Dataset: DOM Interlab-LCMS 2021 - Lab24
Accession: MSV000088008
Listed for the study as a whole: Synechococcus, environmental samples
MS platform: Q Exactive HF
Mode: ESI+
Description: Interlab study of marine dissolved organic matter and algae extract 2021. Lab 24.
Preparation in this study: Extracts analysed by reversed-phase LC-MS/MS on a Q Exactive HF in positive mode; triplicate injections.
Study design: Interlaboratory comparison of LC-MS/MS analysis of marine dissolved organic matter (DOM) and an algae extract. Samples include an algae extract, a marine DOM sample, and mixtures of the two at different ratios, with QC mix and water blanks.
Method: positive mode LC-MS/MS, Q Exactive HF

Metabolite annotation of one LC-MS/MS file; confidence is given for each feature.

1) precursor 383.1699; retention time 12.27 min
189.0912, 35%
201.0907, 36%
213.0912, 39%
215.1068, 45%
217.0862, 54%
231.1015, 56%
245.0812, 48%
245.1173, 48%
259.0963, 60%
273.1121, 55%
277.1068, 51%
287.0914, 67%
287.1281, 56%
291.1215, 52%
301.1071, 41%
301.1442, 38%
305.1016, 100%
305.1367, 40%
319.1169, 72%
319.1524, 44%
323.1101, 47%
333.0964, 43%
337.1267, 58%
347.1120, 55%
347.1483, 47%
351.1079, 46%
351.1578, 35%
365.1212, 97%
Likely formula C19H26O8 ([M+H]+, ion C19H27O8+). Estimated probability 0.92.
Assigned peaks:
189.0912 C12H13O2+
201.0907 C13H13O2+
215.1068 C14H15O2+
217.0862 C13H13O3+
231.1015 C14H15O3+
245.1173 C15H17O3+
273.1121 C16H17O4+
277.1068 C15H17O5+
287.0914 C16H15O5+ (C3H12O3 lost)
287.1281 C17H19O4+ (C2H8O4 lost)
301.1071 C17H17O5+ (C2H10O3 lost)
301.1442 C18H21O4+ (CH6O4 lost)
305.1016 C16H17O6+ (C3H10O2 lost)
347.1483 C19H23O6+ (2 H2O lost)

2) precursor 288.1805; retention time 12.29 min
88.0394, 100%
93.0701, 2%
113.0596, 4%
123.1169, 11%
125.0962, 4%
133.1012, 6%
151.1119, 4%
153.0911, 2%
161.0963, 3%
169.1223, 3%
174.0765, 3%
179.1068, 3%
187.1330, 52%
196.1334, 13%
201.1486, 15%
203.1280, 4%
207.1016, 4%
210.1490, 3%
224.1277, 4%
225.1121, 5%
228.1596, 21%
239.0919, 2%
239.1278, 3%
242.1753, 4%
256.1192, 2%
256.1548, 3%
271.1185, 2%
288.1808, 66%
Likely formula C14H25NO5 ([M+H]+, ion C14H26NO5+). Class: Carboxylic acids and derivatives. Estimated probability 0.86.
Assigned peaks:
88.0394 C3H6NO2+
123.1169 C9H15+
125.0962 C8H13O+
133.1012 C10H13+
187.1330 C10H19O3+
196.1334 C11H18NO2+ (C3H8O3 lost)
201.1486 C11H21O3+ (C3H5NO2 lost)
203.1280 C10H19O4+ (C4H7NO lost)
207.1016 C12H15O3+ (C2H11NO2 lost)
224.1277 C12H18NO3+ (C2H8O2 lost)
225.1121 C12H17O4+ (C2H9NO lost)
228.1596 C12H22NO3+ (C2H4O2 lost)
242.1753 C13H24NO3+ (CH2O2 lost)
288.1808 precursor

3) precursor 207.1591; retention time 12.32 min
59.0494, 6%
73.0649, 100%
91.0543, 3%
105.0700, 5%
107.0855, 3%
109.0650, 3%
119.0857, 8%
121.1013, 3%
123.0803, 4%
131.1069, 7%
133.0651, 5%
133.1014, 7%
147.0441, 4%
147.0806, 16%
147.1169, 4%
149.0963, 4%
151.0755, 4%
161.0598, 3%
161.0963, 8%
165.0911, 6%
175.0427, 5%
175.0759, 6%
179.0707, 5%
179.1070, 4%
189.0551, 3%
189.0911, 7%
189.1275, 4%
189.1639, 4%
Likely formula C10H22O4 ([M+H]+, ion C10H23O4+). Estimated probability 0.94.
Possible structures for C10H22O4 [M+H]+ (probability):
COCC(C)OCC(C)OCC(C)O (0.23)
2-[2-(2-methoxypropoxy)propoxy]propan-1-ol, COC(C)COC(C)COC(C)CO (0.03)
not listed (0.74)
Assigned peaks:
59.0494 C3H7O+
73.0649 C4H9O+
105.0700 C8H9+
119.0857 C9H11+ (CH12O4 lost)
131.1069 C7H15O2+ (C3H8O2 lost)

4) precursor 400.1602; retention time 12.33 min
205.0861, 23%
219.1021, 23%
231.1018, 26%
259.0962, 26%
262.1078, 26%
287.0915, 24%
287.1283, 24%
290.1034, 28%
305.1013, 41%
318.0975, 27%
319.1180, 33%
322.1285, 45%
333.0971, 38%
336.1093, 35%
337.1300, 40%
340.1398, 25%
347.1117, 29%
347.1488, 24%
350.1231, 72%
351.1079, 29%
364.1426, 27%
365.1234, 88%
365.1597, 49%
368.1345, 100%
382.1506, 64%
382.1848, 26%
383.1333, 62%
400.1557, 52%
Composition C18H26NO9+; not identified further. Estimated probability 1.00.
Assigned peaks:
205.0861 C12H13O3+
219.1021 C13H15O3+
231.1018 C14H15O3+
259.0962 C15H15O4+
262.1078 C14H16NO4+
287.0915 C16H15O5+
287.1283 C17H19O4+
290.1034 C15H16NO5+
305.1013 C16H17O6+ (C2H9NO3 lost)
318.0975 C16H16NO6+ (C2H10O3 lost)
319.1180 C17H19O6+ (CH7NO3 lost)
322.1285 C16H20NO6+ (C2H6O3 lost)
333.0971 C17H17O7+ (CH9NO2 lost)
340.1398 C16H22NO7+ (C2H4O2 lost)
350.1231 C17H20NO7+ (CH6O2 lost)
351.1079 C17H19O8+ (CH7NO lost)
365.1234 C18H21O8+ (H2O + NH3 lost)
368.1345 C17H22NO8+ (CH4O lost)
382.1506 C18H24NO8+ (H2O lost)
383.1333 C18H23O9+ (NH3 lost)

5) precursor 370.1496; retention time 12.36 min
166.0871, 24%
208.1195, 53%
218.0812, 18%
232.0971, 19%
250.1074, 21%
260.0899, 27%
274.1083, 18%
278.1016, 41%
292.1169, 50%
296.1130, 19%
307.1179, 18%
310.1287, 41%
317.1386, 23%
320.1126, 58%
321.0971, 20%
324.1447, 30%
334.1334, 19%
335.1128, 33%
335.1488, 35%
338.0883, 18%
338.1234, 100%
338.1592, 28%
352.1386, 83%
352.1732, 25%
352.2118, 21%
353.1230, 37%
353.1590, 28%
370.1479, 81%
Composition C17H24NO8+; not identified further. Estimated probability 0.99.
Assigned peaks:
166.0871 C9H12NO2+
218.0812 C12H12NO3+
232.0971 C13H14NO3+
250.1074 C13H16NO4+
260.0899 C11H16O7+•
274.1083 C15H16NO4+ (C2H8O4 lost)
278.1016 C14H16NO5+ (C3H8O3 lost)
296.1130 C14H18NO6+ (C3H6O2 lost)
307.1179 C16H19O6+ (CH5NO2 lost)
310.1287 C15H20NO6+ (C2H4O2 lost)
320.1126 C16H18NO6+ (CH6O2 lost)
321.0971 C16H17O7+ (CH7NO lost)
324.1447 C16H22NO6+ (CH2O2 lost)
335.1128 C17H19O7+ (H2O + NH3 lost)
338.1234 C16H20NO7+ (CH4O lost)
352.1386 C17H22NO7+ (H2O lost)
353.1230 C17H21O8+ (NH3 lost)
370.1479 precursor

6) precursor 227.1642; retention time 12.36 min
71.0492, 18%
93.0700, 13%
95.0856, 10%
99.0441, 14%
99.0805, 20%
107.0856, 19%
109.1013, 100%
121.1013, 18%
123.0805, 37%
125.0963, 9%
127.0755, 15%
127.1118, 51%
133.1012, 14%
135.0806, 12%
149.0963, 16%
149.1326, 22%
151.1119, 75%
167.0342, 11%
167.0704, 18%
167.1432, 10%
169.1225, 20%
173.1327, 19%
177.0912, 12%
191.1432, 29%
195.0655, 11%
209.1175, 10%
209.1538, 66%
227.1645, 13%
Likely formula C13H22O3 ([M+H]+, ion C13H23O3+). Estimated probability 0.88.
Possible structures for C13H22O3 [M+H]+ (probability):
6,6-dimethyl-2,5,10-undecanetrione, CC(=O)CCCC(C)(C)C(=O)CCC(C)=O (0.15)
not listed (0.85)
Assigned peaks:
71.0492 C4H7O+
93.0700 C7H9+
95.0856 C7H11+
99.0441 C5H7O2+
99.0805 C6H11O+
107.0856 C8H11+
109.1013 C8H13+
121.1013 C9H13+
123.0805 C8H11O+
125.0963 C8H13O+
127.0755 C7H11O2+
127.1118 C8H15O+
133.1012 C10H13+ (C3H10O3 lost)
149.0963 C10H13O+ (C3H10O2 lost)
149.1326 C11H17+ (C2H6O3 lost)
151.1119 C10H15O+ (C3H8O2 lost)
167.1432 C11H19O+ (C2H4O2 lost)
169.1225 C10H17O2+ (C3H6O lost)
173.1327 C13H17+ (3 H2O lost)
191.1432 C13H19O+ (2 H2O lost)
209.1538 C13H21O2+ (H2O lost)
227.1645 precursor

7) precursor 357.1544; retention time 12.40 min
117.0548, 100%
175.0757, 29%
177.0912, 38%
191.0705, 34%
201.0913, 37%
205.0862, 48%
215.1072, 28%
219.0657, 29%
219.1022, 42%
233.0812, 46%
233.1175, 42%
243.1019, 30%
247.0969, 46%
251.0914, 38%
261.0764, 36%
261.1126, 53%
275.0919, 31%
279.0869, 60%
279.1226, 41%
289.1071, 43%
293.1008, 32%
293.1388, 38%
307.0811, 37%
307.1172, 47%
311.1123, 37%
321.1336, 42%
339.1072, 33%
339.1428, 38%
Likely formula C17H24O8 ([M+H]+, ion C17H25O8+). Estimated probability 0.85.
Assigned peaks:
117.0548 C5H9O3+
175.0757 C11H11O2+
177.0912 C11H13O2+
191.0705 C11H11O3+
205.0862 C12H13O3+
215.1072 C14H15O2+
219.1022 C13H15O3+
233.1175 C14H17O3+
243.1019 C15H15O3+
247.0969 C14H15O4+
251.0914 C13H15O5+
261.0764 C14H13O5+ (C3H12O3 lost)
261.1126 C15H17O4+ (C2H8O4 lost)
275.0919 C15H15O5+ (C2H10O3 lost)
279.0869 C14H15O6+ (C3H10O2 lost)
279.1226 C15H19O5+ (C2H6O3 lost)
289.1071 C16H17O5+ (CH8O3 lost)
293.1388 C16H21O5+ (CH2O2 + H2O lost)
307.1172 C16H19O6+ (CH6O2 lost)
311.1123 C15H19O7+ (C2H6O lost)
321.1336 C17H21O6+ (2 H2O lost)

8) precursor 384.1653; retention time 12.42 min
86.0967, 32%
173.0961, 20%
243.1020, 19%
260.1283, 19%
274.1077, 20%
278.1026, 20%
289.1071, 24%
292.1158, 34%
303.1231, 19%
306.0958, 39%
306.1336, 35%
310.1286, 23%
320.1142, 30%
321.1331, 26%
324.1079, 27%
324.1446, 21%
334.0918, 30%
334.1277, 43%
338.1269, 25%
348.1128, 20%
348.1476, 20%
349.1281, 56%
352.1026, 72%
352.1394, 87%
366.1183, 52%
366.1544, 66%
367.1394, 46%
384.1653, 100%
Composition C18H26NO8+; not identified further. Estimated probability 0.93.
Assigned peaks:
173.0961 C12H13O+
243.1020 C15H15O3+
260.1283 C15H18NO3+
274.1077 C15H16NO4+
278.1026 C14H16NO5+
289.1071 C16H17O5+ (C2H9NO3 lost)
303.1231 C17H19O5+ (CH7NO3 lost)
306.1336 C16H20NO5+ (C2H6O3 lost)
310.1286 C15H20NO6+ (C3H6O2 lost)
321.1331 C17H21O6+ (CH5NO2 lost)
324.1079 C15H18NO7+ (C3H8O lost)
324.1446 C16H22NO6+ (C2H4O2 lost)
349.1281 C18H21O7+ (H2O + NH3 lost)
352.1394 C17H22NO7+ (CH4O lost)
366.1544 C18H24NO7+ (H2O lost)
367.1394 C18H23O8+ (NH3 lost)
384.1653 precursor
